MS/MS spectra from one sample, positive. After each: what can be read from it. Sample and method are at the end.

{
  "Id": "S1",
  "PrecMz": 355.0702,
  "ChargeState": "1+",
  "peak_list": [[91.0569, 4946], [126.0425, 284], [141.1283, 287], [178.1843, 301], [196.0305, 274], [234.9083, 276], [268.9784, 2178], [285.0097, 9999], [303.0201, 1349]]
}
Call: No confident match or formula. RT 16.1 min.

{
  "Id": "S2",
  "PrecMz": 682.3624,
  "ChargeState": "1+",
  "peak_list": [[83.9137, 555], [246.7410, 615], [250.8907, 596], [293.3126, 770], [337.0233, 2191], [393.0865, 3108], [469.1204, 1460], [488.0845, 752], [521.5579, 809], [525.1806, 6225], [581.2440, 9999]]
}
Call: Unassigned. RT 16.1 min.

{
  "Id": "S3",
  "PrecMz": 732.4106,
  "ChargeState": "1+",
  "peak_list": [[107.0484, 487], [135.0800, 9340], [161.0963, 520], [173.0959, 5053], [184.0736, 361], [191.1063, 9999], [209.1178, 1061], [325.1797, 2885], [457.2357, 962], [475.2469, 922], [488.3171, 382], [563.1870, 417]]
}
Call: No annotation. RT 16.2 min.

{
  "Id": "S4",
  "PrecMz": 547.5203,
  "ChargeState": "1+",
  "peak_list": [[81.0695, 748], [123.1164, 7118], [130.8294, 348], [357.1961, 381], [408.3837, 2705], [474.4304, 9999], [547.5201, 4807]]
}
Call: Ion C35H67N2O2+, likely [M+H]+ of C35H66N2O2; structure open. RT 16.2 min.
Fragment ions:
m/z 81.0695 C6H9+
m/z 123.1164 C9H15+
m/z 474.4304 C31H56NO2+
m/z 547.5201 C35H67N2O2+ precursor
Possible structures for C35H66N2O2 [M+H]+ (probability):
CCCCCCCCCCCCCCCCCCCCCCC1CC(=O)N(C2CC(C)(C)NC(C)(C)C2)C1=O (in silico): 0.18
CCCCCCCCCCCCCCCCC(C)C(C)CC1C(=O)N(C2CC(C)(C)NC(C)(C)C2)C(=O)C1C: 0.05
CCCCCCCCCCCCCCCCCCC(C)CC1C(=O)N(C2CC(C)(C)NC(C)(C)C2)C(=O)C1C: 0.04
other: 0.73

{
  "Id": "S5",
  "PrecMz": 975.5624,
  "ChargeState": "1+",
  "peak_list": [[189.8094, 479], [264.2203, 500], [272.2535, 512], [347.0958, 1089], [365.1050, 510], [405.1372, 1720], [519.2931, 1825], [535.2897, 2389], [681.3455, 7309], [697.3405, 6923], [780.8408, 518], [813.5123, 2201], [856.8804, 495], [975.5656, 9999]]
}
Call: Not annotated. RT 16.2 min.

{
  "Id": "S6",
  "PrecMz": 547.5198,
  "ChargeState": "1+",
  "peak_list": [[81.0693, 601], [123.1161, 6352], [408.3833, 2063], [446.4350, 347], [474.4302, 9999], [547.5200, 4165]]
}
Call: Ion formula C35H67N2O2+; adduct and structure open. RT 16.3 min.
Fragment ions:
m/z 81.0693 C6H9+
m/z 123.1161 C9H15+
m/z 408.3833 C26H50NO2+
m/z 474.4302 C31H56NO2+
m/z 547.5200 C35H67N2O2+ precursor

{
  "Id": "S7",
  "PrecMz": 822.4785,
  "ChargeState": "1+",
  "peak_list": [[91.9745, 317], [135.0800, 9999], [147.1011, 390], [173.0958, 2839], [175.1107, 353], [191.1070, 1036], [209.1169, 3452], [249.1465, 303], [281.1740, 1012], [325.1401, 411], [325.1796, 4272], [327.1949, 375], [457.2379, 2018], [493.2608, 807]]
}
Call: No confident match or formula. RT 16.3 min.

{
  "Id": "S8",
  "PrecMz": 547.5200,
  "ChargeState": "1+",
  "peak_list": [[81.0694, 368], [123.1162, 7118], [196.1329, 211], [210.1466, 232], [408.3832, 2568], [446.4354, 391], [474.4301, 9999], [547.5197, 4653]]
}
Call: Ion formula C35H67N2O2+; adduct and structure open. RT 16.3 min.
Fragment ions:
m/z 123.1162 C9H15+
m/z 408.3832 C26H50NO2+
m/z 474.4301 C31H56NO2+
m/z 547.5197 C35H67N2O2+ precursor

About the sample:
Source: Sorghum bicolor
Instrument: Orbitrap Fusion
Preparation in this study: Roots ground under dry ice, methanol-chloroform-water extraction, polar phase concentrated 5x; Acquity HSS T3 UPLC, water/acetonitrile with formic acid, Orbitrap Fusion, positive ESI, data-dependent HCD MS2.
Strain: accession PI29
Method: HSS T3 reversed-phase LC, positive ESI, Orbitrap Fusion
Material: root
Project: Sorghum Root Metabolomics
Accession: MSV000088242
